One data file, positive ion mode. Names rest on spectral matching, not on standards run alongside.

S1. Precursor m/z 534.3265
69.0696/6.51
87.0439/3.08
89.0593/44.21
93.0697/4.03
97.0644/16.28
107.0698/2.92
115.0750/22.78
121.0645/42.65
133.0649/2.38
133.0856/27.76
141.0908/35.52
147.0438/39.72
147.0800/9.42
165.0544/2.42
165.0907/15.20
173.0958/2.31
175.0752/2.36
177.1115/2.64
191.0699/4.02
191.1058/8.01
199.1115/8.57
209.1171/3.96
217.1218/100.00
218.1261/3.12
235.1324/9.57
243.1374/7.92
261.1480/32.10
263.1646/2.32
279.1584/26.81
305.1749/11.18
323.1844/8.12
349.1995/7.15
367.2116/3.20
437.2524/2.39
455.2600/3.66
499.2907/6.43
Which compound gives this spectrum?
Ion C26H48NO10+, likely [M+NH4]+ of C26H44O10; structure open. Retention 733 s.
Assigned peaks: 499.2907 C26H43O9+ (loss of H2O + NH3) | 279.1584 C16H23O4+ | 261.1480 C16H21O3+ | 243.1374 C16H19O2+ | 235.1324 C14H19O3+ | 217.1218 C14H17O2+ | 199.1115 C14H15O+ | 191.1058 C12H15O2+ | 191.0699 C11H11O3+ | 165.0907 C10H13O2+ | 147.0800 C10H11O+ | 147.0438 C9H7O2+ | 141.0908 C8H13O2+ | 133.0856 C6H13O3+ | 121.0645 C8H9O+ | 115.0750 C6H11O2+ | 97.0644 C6H9O+ | 93.0697 C7H9+ | 89.0593 C4H9O2+ | 69.0696 C5H9+

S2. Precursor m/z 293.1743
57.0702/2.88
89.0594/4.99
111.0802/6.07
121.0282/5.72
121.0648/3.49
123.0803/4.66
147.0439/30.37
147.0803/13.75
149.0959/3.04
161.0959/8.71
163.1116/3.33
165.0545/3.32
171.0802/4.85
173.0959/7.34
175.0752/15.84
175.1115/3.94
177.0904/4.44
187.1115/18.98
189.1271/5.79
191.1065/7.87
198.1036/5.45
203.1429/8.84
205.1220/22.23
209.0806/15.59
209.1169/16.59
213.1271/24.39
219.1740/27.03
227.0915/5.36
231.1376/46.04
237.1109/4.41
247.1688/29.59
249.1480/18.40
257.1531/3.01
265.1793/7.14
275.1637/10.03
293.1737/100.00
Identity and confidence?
Composition C17H25O4+; not identified further. Retention 704 s.
Assigned peaks: 293.1737 precursor | 275.1637 C17H23O3+ (loss of H2O) | 265.1793 C16H25O3+ (loss of CO) | 257.1531 C17H21O2+ (loss of 2 H2O) | 249.1480 C15H21O3+ (loss of C2H4O) | 247.1688 C16H23O2+ (loss of CH2O2) | 237.1109 C13H17O4+ (loss of C4H8) | 231.1376 C15H19O2+ (loss of C2H6O2) | 219.1740 C15H23O+ (loss of C2H2O3) | 213.1271 C15H17O+ (loss of C2H8O3) | 209.1169 C12H17O3+ (loss of C5H8O) | 209.0806 C11H13O4+ (loss of C6H12) | 205.1220 C13H17O2+ (loss of C4H8O2) | 203.1429 C14H19O+ (loss of C3H6O3) | 198.1036 C14H14O+• | 191.1065 C12H15O2+ (loss of C5H10O2) | 189.1271 C13H17O+ (loss of C4H8O3) | 187.1115 C13H15O+ (loss of C4H10O3) | 177.0904 C11H13O2+ (loss of C6H12O2) | 175.1115 C12H15O+ (loss of C5H10O3) | 175.0752 C11H11O2+ (loss of C6H14O2) | 173.0959 C12H13O+ (loss of C5H12O3) | 165.0545 C9H9O3+ (loss of C8H16O) | 163.1116 C11H15O+ (loss of C6H10O3) | 161.0959 C11H13O+ (loss of C6H12O3) | 149.0959 C10H13O+ (loss of C7H12O3) | 147.0803 C10H11O+ (loss of C7H14O3) | 147.0439 C9H7O2+ (loss of C8H18O2) | 123.0803 C8H11O+ (loss of C9H14O3) | 121.0648 C8H9O+ (loss of C9H16O3) | 121.0282 C7H5O2+ (loss of C10H20O2) | 111.0802 C7H11O+ (loss of C10H14O3) | 57.0702 C4H9+

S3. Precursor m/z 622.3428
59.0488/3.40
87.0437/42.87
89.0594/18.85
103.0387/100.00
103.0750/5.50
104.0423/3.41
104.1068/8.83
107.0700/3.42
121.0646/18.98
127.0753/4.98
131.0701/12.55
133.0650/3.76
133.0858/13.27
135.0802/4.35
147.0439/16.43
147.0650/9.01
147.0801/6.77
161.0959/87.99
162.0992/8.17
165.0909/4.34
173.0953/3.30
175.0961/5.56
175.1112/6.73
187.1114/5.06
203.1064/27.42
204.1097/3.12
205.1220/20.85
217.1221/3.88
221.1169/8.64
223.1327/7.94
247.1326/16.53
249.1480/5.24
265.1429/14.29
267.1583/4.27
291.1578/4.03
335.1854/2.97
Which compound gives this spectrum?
Ion C29H52NO13+, likely [M+NH4]+ of C29H48O13; structure open. Retention 715 s.
Assigned peaks: 291.1578 C17H23O4+ | 267.1583 C15H23O4+ | 265.1429 C15H21O4+ | 249.1480 C15H21O3+ | 247.1326 C15H19O3+ | 223.1327 C13H19O3+ | 221.1169 C13H17O3+ | 205.1220 C13H17O2+ | 203.1064 C13H15O2+ | 187.1114 C13H15O+ | 175.1112 C12H15O+ | 175.0961 C8H15O4+ | 165.0909 C10H13O2+ | 161.0959 C11H13O+ | 147.0801 C10H11O+ | 147.0650 C6H11O4+ | 147.0439 C9H7O2+ | 135.0802 C9H11O+ | 133.0858 C6H13O3+ | 131.0701 C6H11O3+ | 127.0753 C7H11O2+ | 121.0646 C8H9O+ | 103.0750 C5H11O2+ | 103.0387 C4H7O3+ | 89.0594 C4H9O2+ | 87.0437 C4H7O2+

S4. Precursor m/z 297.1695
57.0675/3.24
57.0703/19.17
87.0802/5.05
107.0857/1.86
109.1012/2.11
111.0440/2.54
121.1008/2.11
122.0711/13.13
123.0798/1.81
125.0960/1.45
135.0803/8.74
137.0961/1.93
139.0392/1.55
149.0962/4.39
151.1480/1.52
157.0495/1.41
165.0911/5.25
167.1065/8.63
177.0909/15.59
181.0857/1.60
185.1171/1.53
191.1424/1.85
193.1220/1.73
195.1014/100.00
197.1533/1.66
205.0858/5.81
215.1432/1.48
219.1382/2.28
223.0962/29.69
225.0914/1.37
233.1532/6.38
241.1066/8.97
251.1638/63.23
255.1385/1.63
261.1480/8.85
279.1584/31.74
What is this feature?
Composition C16H25O5+; not identified further. Retention 726 s.
Assigned peaks: 279.1584 C16H23O4+ (loss of H2O) | 261.1480 C16H21O3+ (loss of 2 H2O) | 251.1638 C15H23O3+ (loss of CH2O2) | 241.1066 C12H17O5+ (loss of C4H8) | 233.1532 C15H21O2+ (loss of CH2O2 + H2O) | 223.0962 C12H15O4+ (loss of C4H10O) | 195.1014 C11H15O3+ (loss of C5H10O2) | 177.0909 C11H13O2+ (loss of C5H12O3) | 167.1065 C10H15O2+ (loss of C6H10O3) | 165.0911 C10H13O2+ (loss of C6H12O3) | 149.0962 C10H13O+ (loss of C6H12O4) | 135.0803 C9H11O+ (loss of C7H14O4) | 87.0802 C5H11O+ | 57.0703 C4H9+

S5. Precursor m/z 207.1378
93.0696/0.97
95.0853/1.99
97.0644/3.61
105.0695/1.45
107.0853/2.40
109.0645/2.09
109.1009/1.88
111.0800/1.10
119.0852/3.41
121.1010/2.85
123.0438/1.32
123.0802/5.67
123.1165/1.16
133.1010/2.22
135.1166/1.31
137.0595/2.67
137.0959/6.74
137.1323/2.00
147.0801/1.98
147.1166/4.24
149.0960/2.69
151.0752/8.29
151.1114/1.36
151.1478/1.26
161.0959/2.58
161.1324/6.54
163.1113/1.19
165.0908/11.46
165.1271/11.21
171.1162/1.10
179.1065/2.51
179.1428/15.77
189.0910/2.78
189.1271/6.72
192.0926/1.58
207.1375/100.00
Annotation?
Composition C13H19O2+; not identified further. Retention 710 s.
Assigned peaks: 207.1375 precursor | 189.1271 C13H17O+ (loss of H2O) | 179.1428 C12H19O+ (loss of CO) | 179.1065 C11H15O2+ (loss of C2H4) | 171.1162 C13H15+ (loss of 2 H2O) | 165.1271 C11H17O+ (loss of C2H2O) | 165.0908 C10H13O2+ (loss of C3H6) | 163.1113 C11H15O+ (loss of C2H4O) | 161.1324 C12H17+ (loss of CH2O2) | 161.0959 C11H13O+ (loss of C2H6O) | 151.1478 C11H19+ (loss of C2O2) | 151.1114 C10H15O+ (loss of C3H4O) | 151.0752 C9H11O2+ (loss of C4H8) | 149.0960 C10H13O+ (loss of C3H6O) | 147.1166 C11H15+ (loss of C2H4O2) | 147.0801 C10H11O+ (loss of C3H8O) | 137.1323 C10H17+ (loss of C3H2O2) | 137.0959 C9H13O+ (loss of C4H6O) | 137.0595 C8H9O2+ (loss of C5H10) | 135.1166 C10H15+ (loss of C3H4O2) | 133.1010 C10H13+ (loss of C3H6O2) | 123.1165 C9H15+ (loss of C4H4O2) | 123.0802 C8H11O+ (loss of C5H8O) | 123.0438 C7H7O2+ (loss of C6H12) | 121.1010 C9H13+ (loss of C4H6O2) | 119.0852 C9H11+ (loss of C4H8O2) | 111.0800 C7H11O+ (loss of C6H8O) | 109.1009 C8H13+ (loss of C5H6O2) | 109.0645 C7H9O+ (loss of C6H10O) | 107.0853 C8H11+ (loss of C5H8O2) | 105.0695 C8H9+ (loss of C5H10O2) | 97.0644 C6H9O+ (loss of C7H10O) | 95.0853 C7H11+ (loss of C6H8O2) | 93.0696 C7H9+ (loss of C6H10O2)

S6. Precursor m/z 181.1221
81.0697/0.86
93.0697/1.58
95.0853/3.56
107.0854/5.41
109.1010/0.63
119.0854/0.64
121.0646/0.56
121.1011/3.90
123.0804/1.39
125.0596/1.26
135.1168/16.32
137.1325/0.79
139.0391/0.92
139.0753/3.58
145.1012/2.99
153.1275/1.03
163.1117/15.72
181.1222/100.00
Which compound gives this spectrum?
Neutral formula C11H16O2 ([M+H]+); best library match Dihydroactinidiolide, SMILES CC1(C)CCCC2(C)OC(=O)C=C12. Belongs to Benzofurans. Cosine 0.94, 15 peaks. Retention 706 s.
Assigned peaks: 181.1222 precursor | 163.1117 C11H15O+ (loss of H2O) | 153.1275 C10H17O+ (loss of CO) | 145.1012 C11H13+ (loss of 2 H2O) | 139.0753 C8H11O2+ (loss of C3H6) | 137.1325 C10H17+ (loss of CO2) | 135.1168 C10H15+ (loss of CH2O2) | 125.0596 C7H9O2+ (loss of C4H8) | 123.0804 C8H11O+ (loss of C3H6O) | 121.1011 C9H13+ (loss of C2H4O2) | 119.0854 C9H11+ (loss of C2H6O2) | 109.1010 C8H13+ (loss of C3H4O2) | 107.0854 C8H11+ (loss of C3H6O2) | 95.0853 C7H11+ (loss of C4H6O2) | 93.0697 C7H9+ (loss of C4H8O2) | 81.0697 C6H9+ (loss of C5H8O2)

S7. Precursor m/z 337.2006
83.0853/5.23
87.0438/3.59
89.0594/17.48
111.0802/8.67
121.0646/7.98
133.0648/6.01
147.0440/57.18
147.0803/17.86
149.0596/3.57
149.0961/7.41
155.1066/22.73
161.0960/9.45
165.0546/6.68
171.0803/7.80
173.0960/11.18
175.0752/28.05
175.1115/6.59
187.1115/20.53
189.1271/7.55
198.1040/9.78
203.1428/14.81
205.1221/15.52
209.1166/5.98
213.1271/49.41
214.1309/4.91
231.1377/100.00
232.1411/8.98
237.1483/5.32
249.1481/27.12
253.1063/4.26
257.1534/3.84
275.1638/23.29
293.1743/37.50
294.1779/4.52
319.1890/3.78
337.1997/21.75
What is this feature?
Best ion formula, uncertain: C19H29O5+. Retention 724 s.
Assigned peaks: 337.1997 precursor | 293.1743 C17H25O4+ (loss of C2H4O) | 275.1638 C17H23O3+ (loss of C2H6O2) | 253.1063 C13H17O5+ (loss of C6H12) | 249.1481 C15H21O3+ (loss of C4H8O2) | 237.1483 C14H21O3+ (loss of C5H8O2) | 231.1377 C15H19O2+ (loss of C4H10O3) | 209.1166 C12H17O3+ (loss of C7H12O2) | 205.1221 C13H17O2+ (loss of C6H12O3) | 203.1428 C14H19O+ (loss of C5H10O4) | 189.1271 C13H17O+ (loss of C6H12O4) | 187.1115 C13H15O+ (loss of C6H14O4) | 175.1115 C12H15O+ (loss of C7H14O4) | 175.0752 C11H11O2+ (loss of C8H18O3) | 173.0960 C12H13O+ (loss of C7H16O4) | 171.0803 C12H11O+ (loss of C7H18O4) | 165.0546 C9H9O3+ (loss of C10H20O2) | 161.0960 C11H13O+ (loss of C8H16O4) | 155.1066 C9H15O2+ (loss of C10H14O3) | 149.0961 C10H13O+ (loss of C9H16O4) | 147.0803 C10H11O+ (loss of C9H18O4) | 147.0440 C9H7O2+ (loss of C10H22O3) | 133.0648 C9H9O+ | 121.0646 C8H9O+ | 111.0802 C7H11O+ | 83.0853 C6H11+

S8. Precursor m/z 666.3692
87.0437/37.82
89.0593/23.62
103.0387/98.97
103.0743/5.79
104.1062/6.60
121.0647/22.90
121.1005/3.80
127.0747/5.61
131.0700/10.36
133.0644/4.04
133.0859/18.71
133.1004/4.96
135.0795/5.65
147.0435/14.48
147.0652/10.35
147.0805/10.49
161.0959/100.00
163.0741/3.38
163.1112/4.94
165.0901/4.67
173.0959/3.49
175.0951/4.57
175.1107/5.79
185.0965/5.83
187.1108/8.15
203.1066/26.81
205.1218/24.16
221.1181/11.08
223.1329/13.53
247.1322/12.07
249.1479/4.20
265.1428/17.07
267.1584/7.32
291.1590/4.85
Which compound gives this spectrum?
Ion C31H56NO14+, likely [M+NH4]+ of C31H52O14; structure open. Retention 728 s.
Assigned peaks: 291.1590 C17H23O4+ | 267.1584 C15H23O4+ | 265.1428 C15H21O4+ | 249.1479 C15H21O3+ | 247.1322 C15H19O3+ | 223.1329 C13H19O3+ | 205.1218 C13H17O2+ | 203.1066 C13H15O2+ | 187.1108 C13H15O+ | 185.0965 C13H13O+ | 175.1107 C12H15O+ | 165.0901 C10H13O2+ | 163.1112 C11H15O+ | 161.0959 C11H13O+ | 147.0805 C10H11O+ | 147.0652 C6H11O4+ | 147.0435 C9H7O2+ | 135.0795 C9H11O+ | 133.1004 C10H13+ | 133.0859 C6H13O3+ | 133.0644 C9H9O+ | 131.0700 C6H11O3+ | 127.0747 C7H11O2+ | 121.0647 C8H9O+ | 103.0743 C5H11O2+ | 103.0387 C4H7O3+ | 89.0593 C4H9O2+ | 87.0437 C4H7O2+

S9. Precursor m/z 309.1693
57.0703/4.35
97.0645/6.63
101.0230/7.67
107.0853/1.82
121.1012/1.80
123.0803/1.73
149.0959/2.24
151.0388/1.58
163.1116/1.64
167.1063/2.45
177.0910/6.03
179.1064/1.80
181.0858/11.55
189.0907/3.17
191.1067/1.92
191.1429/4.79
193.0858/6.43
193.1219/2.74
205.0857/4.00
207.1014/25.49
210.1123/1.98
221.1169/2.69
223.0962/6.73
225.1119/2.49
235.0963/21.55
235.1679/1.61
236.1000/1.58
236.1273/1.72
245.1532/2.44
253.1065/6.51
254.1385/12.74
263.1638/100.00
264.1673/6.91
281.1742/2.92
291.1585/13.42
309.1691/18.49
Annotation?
Composition C17H25O5+; not identified further. Retention 713 s.
Assigned peaks: 309.1691 precursor | 291.1585 C17H23O4+ (loss of H2O) | 263.1638 C16H23O3+ (loss of CH2O2) | 253.1065 C13H17O5+ (loss of C4H8) | 235.0963 C13H15O4+ (loss of C4H10O) | 223.0962 C12H15O4+ (loss of C5H10O) | 207.1014 C12H15O3+ (loss of C5H10O2) | 193.0858 C11H13O3+ (loss of C6H12O2) | 191.1429 C13H19O+ (loss of C4H6O4) | 181.0858 C10H13O3+ (loss of C7H12O2) | 177.0910 C11H13O2+ (loss of C6H12O3) | 101.0230 C4H5O3+ | 97.0645 C6H9O+ | 57.0703 C4H9+

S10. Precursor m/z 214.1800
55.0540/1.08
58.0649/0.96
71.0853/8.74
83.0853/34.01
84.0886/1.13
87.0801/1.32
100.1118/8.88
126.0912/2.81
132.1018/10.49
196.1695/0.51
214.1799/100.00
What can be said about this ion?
Composition C12H24NO2+; not identified further. Retention 727 s.
Assigned peaks: 214.1799 precursor | 132.1018 C6H14NO2+ (loss of C6H10) | 126.0912 C7H12NO+ (loss of C5H12O) | 100.1118 C6H14N+ (loss of C6H10O2) | 83.0853 C6H11+ (loss of C6H13NO2) | 71.0853 C5H11+ (loss of C7H13NO2)

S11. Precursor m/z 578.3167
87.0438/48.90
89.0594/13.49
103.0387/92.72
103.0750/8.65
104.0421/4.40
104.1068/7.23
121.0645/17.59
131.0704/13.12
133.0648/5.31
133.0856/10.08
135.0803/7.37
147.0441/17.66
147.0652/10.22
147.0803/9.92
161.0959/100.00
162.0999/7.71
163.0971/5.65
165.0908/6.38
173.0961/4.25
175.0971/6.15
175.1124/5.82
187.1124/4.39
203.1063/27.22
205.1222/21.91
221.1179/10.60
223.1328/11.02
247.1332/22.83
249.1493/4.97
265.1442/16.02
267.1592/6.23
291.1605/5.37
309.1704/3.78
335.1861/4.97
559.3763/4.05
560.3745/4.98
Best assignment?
Ion C27H48NO12+, likely [M+NH4]+ of C27H44O12; structure open. Retention 705 s.
Assigned peaks: 267.1592 C15H23O4+ | 247.1332 C15H19O3+ | 223.1328 C13H19O3+ | 221.1179 C13H17O3+ | 205.1222 C13H17O2+ | 203.1063 C13H15O2+ | 187.1124 C13H15O+ | 175.1124 C12H15O+ | 175.0971 C8H15O4+ | 173.0961 C12H13O+ | 165.0908 C10H13O2+ | 163.0971 C7H15O4+ | 161.0959 C11H13O+ | 147.0803 C10H11O+ | 147.0652 C6H11O4+ | 147.0441 C9H7O2+ | 135.0803 C9H11O+ | 133.0856 C6H13O3+ | 133.0648 C9H9O+ | 131.0704 C6H11O3+ | 121.0645 C8H9O+ | 103.0750 C5H11O2+ | 103.0387 C4H7O3+ | 89.0594 C4H9O2+ | 87.0438 C4H7O2+

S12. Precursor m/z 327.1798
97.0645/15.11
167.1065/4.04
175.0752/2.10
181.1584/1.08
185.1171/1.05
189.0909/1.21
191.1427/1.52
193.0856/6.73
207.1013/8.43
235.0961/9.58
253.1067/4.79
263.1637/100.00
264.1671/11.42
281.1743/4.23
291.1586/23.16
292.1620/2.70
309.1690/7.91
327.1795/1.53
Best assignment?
Composition C17H27O6+; not identified further. Retention 713 s.
Assigned peaks: 327.1795 precursor | 309.1690 C17H25O5+ (loss of H2O) | 291.1586 C17H23O4+ (loss of 2 H2O) | 281.1743 C16H25O4+ (loss of CH2O2) | 263.1637 C16H23O3+ (loss of CH2O2 + H2O) | 253.1067 C13H17O5+ (loss of C4H10O) | 207.1013 C12H15O3+ (loss of C5H12O3) | 193.0856 C11H13O3+ (loss of C6H14O3) | 167.1065 C10H15O2+ (loss of C7H12O4) | 97.0645 C6H9O+

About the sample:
Organism or sample type: Ostreopsis
Instrument: LTQ Orbitrap Elite
Material: culture supernatant
Extract: PPL solid phase extraction at pH 8
Dataset: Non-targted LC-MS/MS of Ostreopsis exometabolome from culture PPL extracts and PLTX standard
Tags: Ostreopsis, DOM, exometabolome
